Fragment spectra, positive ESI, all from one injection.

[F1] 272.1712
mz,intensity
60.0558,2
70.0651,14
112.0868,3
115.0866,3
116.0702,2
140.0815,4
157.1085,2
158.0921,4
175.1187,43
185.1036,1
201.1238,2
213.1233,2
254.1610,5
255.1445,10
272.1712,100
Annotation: Tentative: Prolylarginine (C11H21N5O3, [M+H]+), N=C(N)NCCCC(NC(=O)C1CCCN1)C(=O)O, or a close isomer. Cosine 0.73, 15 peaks. RT 6.5 min.
Peak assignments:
- 70.0651: C4H8N+
- 112.0868: C5H10N3+
- 115.0866: C5H11N2O+
- 116.0702: C5H10NO2+
- 140.0815: C6H10N3O+
- 157.1085: C6H13N4O+
- 158.0921: C6H12N3O2+
- 175.1187: C6H15N4O2+ (C5H7NO lost)
- 213.1233: C10H17N2O3+ (CH5N3 lost)
- 254.1610: C11H20N5O2+ (H2O lost)
- 255.1445: C11H19N4O3+ (NH3 lost)
- 272.1712: precursor

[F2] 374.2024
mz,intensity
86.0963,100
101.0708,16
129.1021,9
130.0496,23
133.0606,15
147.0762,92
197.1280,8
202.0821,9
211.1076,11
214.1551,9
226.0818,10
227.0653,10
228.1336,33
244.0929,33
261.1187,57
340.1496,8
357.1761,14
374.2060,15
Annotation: Ion C15H28N5O6+, likely [M+H]+ of C15H27N5O6; structure open. Likely class: Polypeptides. Estimated probability 1.00. RT 6.5 min.
Peak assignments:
- 86.0963: C5H12N+
- 101.0708: C4H9N2O+
- 129.1021: C6H13N2O+
- 130.0496: C5H8NO3+
- 133.0606: C4H9N2O3+
- 147.0762: C5H11N2O3+
- 197.1280: C10H17N2O2+
- 202.0821: C7H12N3O4+
- 211.1076: C10H15N2O3+
- 214.1551: C10H20N3O2+
- 226.0818: C9H12N3O4+
- 227.0653: C9H11N2O5+
- 228.1336: C10H18N3O3+
- 244.0929: C9H14N3O5+
- 261.1187: C9H17N4O5+
- 357.1761: C15H25N4O6+ (NH3 lost)
- 374.2060: precursor

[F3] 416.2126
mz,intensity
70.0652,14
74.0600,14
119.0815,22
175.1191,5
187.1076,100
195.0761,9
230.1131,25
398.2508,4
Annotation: Composition C17H30N5O7+; not identified further. Another ion of the same compound would help confirm this. Estimated probability 0.91. RT 6.5 min.
Peak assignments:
- 70.0652: C4H8N+
- 74.0600: C3H8NO+
- 119.0815: C4H11N2O2+
- 175.1191: C6H15N4O2+
- 187.1076: C8H15N2O3+
- 195.0761: C9H11N2O3+
- 230.1131: C9H16N3O4+

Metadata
Sample origin: Homo sapiens
Method: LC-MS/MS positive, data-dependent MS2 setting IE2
Material: vaginal fluid
Data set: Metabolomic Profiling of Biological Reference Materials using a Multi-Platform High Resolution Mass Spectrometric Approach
